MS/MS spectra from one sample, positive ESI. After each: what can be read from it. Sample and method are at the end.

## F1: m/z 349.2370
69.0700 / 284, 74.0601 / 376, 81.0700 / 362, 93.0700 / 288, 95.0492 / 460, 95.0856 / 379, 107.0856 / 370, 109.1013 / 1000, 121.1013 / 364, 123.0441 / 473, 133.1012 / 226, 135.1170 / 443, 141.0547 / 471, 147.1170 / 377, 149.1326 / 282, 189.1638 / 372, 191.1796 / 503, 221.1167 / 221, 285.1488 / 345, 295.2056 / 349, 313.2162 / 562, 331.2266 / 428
Fragment formulas: 313.2162 C21H29O2+, 109.1013 C8H13+. C21H33O4+; most likely C21H32O4 as [M+H]+. No structure assigned. Class: Prenol lipids. Retention 5.2 min.

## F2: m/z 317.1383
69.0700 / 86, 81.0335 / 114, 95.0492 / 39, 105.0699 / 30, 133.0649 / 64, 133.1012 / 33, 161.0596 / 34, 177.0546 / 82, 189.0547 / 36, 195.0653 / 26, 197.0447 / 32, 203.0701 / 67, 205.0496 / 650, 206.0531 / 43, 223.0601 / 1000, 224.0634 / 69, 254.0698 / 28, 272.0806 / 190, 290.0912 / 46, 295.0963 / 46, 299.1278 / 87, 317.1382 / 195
Peaks explained: 223.0601 C11H11O5+, 205.0496 C11H9O4+, 81.0335 C5H5O+. Composition C18H21O5+; not identified further. Retention 5.1 min.

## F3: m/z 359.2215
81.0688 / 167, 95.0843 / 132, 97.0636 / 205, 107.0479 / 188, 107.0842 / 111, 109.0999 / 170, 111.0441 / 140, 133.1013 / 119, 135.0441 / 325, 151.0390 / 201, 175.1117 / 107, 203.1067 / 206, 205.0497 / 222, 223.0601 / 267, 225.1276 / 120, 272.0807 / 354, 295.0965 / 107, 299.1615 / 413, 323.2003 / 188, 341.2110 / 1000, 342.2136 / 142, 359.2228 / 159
Composition C22H31O4+; not identified further. Retention 5.2 min.
Candidates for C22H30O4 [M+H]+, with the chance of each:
delta(9)-Tetrahydrocannabinolic acid, CCCCCc1cc2c(c(O)c1C(=O)O)C1C=C(C)CCC1C(C)(C)O2, p=0.32
CC(=CCc1cc(C(=O)O)ccc1O)CCC1C2(C)CCC(O2)C1(C)C, p=0.12
CC(=CCc1cc(C(=O)O)ccc1O)CCC1(C)C(C)CCC(=O)C1C, p=0.06
something else, p=0.50

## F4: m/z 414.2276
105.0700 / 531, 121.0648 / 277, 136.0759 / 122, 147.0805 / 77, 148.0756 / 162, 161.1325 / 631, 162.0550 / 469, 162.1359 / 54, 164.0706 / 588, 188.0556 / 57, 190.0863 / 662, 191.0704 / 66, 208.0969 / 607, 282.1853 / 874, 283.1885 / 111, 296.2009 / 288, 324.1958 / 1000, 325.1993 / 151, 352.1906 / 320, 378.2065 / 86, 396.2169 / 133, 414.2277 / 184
Assigned ions: 324.1958 C21H26NO2+, 282.1853 C19H24NO+. Composition C24H32NO5+; not identified further. Retention 5.2 min.

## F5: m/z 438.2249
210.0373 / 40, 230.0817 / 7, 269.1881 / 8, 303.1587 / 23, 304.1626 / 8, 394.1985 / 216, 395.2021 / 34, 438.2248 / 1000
Peaks explained: 394.1985 C22H29NNaO4+, 210.0373 C7H9NNaO5+. C24H33NNaO5+; most likely C24H33NO5 as [M+Na]+. No structure assigned. Retention 5.1 min.

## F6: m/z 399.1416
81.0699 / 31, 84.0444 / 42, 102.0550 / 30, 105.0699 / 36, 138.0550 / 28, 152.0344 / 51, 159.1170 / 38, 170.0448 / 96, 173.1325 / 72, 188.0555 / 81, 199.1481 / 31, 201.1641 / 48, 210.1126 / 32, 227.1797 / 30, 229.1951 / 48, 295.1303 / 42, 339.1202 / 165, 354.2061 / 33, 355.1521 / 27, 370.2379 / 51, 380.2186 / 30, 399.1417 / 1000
Main product ions: 339.1202 C18H20NaO5+, 201.1641 C15H21+, 173.1325 C13H17+. C20H24NaO7+; most likely C20H24O7 as [M+Na]+. No structure assigned. Retention 5.1 min.

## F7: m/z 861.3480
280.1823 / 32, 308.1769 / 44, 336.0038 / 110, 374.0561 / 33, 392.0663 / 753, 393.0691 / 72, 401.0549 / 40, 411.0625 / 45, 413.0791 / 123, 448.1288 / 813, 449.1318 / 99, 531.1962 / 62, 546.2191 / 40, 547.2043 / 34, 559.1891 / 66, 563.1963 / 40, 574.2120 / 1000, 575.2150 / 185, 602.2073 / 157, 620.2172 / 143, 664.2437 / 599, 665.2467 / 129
Not annotated. Retention 5.2 min.

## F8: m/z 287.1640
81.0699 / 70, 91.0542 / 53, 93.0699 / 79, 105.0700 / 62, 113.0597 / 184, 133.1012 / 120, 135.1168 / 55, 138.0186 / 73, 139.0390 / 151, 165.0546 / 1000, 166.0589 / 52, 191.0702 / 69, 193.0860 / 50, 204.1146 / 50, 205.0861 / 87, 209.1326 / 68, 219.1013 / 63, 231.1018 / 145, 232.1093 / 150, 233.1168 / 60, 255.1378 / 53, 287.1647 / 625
Fragments: 165.0546 C9H9O3+, 139.0390 C7H7O3+, 113.0597 C6H9O2+. Composition C18H23O3+; not identified further. Retention 5.1 min.

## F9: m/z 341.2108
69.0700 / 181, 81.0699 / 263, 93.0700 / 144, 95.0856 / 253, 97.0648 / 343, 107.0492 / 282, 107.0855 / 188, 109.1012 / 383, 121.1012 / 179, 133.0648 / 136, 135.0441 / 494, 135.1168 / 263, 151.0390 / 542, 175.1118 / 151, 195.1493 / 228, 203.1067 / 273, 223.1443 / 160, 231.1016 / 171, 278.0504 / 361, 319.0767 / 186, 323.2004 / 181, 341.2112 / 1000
Assigned ions: 203.1067 C13H15O2+, 151.0390 C8H7O3+, 135.0441 C8H7O2+, 109.1012 C8H13+, 107.0492 C7H7O+, 97.0648 C6H9O+. Composition C22H29O3+; not identified further. Retention 5.2 min.

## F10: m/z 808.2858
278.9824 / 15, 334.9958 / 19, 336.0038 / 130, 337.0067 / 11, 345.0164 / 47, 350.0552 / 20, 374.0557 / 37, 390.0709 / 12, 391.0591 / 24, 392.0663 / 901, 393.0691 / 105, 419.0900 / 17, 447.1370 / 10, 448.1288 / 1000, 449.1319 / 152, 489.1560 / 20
Unassigned. Retention 5.0 min.

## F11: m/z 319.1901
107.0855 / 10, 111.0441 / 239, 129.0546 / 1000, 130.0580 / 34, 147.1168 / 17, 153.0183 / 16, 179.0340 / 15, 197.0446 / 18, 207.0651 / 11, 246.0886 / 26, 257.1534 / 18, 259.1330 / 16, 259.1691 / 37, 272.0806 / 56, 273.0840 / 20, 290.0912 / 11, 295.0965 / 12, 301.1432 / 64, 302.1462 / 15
Main product ions: 129.0546 C6H9O3+, 111.0441 C6H7O2+. Composition C19H27O4+; not identified further. Retention 5.0 min.

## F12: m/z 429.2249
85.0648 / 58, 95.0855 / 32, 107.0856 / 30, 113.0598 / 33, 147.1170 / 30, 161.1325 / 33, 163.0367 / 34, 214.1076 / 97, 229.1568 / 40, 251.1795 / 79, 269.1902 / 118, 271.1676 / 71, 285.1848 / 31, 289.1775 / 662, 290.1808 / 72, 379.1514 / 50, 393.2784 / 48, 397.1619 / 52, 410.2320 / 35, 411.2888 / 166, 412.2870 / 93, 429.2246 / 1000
Peaks explained: 289.1775 C16H26NaO3+, 271.1676 C16H24NaO2+, 269.1902 C19H25O+, 251.1795 C19H23+, 229.1568 C14H22NaO+, 85.0648 C5H9O+. C23H34NaO6+; most likely C23H34O6 as [M+Na]+. No structure assigned. Retention 5.1 min.

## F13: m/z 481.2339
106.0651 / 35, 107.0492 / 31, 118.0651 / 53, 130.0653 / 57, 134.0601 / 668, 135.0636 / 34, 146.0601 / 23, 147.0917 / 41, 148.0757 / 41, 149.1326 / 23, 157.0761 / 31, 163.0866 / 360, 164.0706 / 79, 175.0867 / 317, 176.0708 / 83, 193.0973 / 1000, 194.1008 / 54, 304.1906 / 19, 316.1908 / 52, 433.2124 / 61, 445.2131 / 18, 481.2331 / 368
Fragment formulas: 193.0973 C10H13N2O2+, 134.0601 C8H8NO+. Composition C27H33N2O6+; not identified further. Retention 5.2 min.

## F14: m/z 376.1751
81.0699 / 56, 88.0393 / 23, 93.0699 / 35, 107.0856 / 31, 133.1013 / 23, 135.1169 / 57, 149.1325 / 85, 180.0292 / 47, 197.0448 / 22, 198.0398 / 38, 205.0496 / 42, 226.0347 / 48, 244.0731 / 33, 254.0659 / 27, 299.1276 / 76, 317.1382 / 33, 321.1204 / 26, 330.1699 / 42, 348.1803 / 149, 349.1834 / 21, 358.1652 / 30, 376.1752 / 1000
Fragments: 348.1803 C19H26NO5+, 299.1276 C18H19O4+, 149.1325 C11H17+. C20H26NO6+; most likely C20H25NO6 as [M+H]+. No structure assigned. Retention 5.0 min.

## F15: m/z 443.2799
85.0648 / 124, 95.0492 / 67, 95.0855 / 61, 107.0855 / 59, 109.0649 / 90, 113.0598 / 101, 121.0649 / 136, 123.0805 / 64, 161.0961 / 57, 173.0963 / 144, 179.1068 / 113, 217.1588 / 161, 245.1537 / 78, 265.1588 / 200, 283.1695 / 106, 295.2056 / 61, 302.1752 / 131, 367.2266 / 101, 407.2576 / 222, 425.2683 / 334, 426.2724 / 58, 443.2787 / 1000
Fragments: 425.2683 C27H37O4+, 407.2576 C27H35O3+, 265.1588 C19H21O+, 217.1588 C15H21O+, 173.0963 C12H13O+, 121.0649 C8H9O+. Composition C27H39O5+; not identified further. Retention 5.1 min.

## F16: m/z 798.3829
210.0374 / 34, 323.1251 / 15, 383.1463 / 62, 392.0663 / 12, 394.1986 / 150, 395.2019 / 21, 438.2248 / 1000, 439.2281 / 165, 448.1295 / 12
No annotation. Retention 5.0 min.

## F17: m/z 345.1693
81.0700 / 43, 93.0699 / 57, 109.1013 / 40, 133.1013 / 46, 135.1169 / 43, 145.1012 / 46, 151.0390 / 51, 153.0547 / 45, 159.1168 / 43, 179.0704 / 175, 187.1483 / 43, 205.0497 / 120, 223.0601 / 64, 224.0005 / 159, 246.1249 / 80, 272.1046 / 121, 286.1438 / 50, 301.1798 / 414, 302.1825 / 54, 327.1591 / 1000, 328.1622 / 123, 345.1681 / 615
Assigned ions: 327.1591 C20H23O4+, 301.1798 C19H25O3+, 223.0601 C11H11O5+, 205.0497 C11H9O4+, 179.0704 C10H11O3+, 93.0699 C7H9+. Composition C20H25O5+; not identified further. Retention 5.2 min.

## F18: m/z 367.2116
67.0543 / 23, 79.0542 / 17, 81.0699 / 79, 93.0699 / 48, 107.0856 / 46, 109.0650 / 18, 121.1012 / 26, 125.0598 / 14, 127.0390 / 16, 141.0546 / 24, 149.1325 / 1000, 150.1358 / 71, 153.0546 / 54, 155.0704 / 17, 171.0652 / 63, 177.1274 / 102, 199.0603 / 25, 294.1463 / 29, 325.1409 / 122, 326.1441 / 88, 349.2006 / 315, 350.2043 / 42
Assigned ions: 349.2006 C20H29O5+, 177.1274 C12H17O+, 171.0652 C8H11O4+, 153.0546 C8H9O3+, 149.1325 C11H17+, 81.0699 C6H9+. Composition C20H31O6+; not identified further. Retention 5.2 min.

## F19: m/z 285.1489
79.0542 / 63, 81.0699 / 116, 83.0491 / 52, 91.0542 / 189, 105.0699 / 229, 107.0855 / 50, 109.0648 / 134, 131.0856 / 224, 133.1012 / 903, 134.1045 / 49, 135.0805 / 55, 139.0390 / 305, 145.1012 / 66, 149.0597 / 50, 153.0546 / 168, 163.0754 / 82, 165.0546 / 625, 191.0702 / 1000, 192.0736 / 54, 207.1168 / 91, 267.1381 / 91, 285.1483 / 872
Fragments: 191.0702 C11H11O3+, 133.1012 C10H13+. Composition C18H21O3+; not identified further. Retention 5.1 min.

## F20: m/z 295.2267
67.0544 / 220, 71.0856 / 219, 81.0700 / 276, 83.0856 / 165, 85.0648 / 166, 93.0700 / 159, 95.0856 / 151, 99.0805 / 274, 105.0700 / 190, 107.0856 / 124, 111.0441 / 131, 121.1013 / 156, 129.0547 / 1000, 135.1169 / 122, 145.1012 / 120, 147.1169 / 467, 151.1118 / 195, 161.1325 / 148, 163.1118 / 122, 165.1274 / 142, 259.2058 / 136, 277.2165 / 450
Fragments: 277.2165 C18H29O2+, 147.1169 C11H15+, 129.0547 C6H9O3+, 81.0700 C6H9+. C18H31O3+; most likely C18H30O3 as [M+H]+. No structure assigned. Retention 5.2 min.

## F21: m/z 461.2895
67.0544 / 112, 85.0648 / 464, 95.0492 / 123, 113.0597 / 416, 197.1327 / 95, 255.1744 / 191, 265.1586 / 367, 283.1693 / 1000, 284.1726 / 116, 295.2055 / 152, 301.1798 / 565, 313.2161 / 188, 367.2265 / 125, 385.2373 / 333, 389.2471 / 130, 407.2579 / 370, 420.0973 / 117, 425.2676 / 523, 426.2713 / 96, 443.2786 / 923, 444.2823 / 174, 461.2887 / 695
Fragments: 443.2786 C27H39O5+, 425.2676 C27H37O4+, 301.1798 C19H25O3+, 283.1693 C19H23O2+. Composition C27H41O6+; not identified further. Retention 5.0 min.

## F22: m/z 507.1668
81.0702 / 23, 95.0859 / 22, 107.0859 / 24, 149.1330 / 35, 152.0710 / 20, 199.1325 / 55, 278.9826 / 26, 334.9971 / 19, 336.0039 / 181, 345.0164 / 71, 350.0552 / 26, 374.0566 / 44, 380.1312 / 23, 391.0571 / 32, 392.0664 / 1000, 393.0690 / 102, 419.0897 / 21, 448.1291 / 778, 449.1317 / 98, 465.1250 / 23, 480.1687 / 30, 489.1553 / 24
No annotation. Retention 5.0 min.

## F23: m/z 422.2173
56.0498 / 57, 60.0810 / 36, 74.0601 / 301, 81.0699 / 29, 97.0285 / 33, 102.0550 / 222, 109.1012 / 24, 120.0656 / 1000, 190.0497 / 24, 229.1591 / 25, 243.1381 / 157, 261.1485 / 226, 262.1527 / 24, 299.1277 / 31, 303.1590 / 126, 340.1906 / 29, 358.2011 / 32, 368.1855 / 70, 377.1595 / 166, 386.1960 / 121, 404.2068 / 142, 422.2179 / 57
C22H32NO7+; most likely C22H31NO7 as [M+H]+. No structure assigned. Class: Carboxylic acids and derivatives. Retention 5.0 min.

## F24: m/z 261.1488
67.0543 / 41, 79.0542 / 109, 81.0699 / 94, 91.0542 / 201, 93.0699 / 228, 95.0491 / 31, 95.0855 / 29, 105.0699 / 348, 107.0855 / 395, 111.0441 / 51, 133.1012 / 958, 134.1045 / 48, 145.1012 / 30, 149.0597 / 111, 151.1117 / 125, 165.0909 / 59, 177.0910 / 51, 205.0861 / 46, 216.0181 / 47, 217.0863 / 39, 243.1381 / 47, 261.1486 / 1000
Fragment formulas: 133.1012 C10H13+, 107.0855 C8H11+. Composition C16H21O3+; not identified further. Retention 5.2 min.

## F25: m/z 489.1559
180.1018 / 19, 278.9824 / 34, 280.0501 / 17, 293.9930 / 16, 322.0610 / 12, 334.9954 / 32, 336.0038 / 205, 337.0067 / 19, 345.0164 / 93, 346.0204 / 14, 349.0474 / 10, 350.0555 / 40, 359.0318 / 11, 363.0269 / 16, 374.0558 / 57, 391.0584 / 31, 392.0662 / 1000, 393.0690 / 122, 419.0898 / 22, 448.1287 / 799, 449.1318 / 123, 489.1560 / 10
Unknown. Retention 5.1 min.

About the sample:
Sample origin: Alternaria
Acquired on: Q Exactive
Study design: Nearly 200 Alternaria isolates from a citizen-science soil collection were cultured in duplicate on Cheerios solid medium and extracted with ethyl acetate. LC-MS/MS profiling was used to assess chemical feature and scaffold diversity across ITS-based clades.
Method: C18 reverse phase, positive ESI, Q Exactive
Material: fungal culture extract
Time: 3 weeks
Extract: ethyl acetate
Title: Chemical and Genetic Fungal Diversity
Accession: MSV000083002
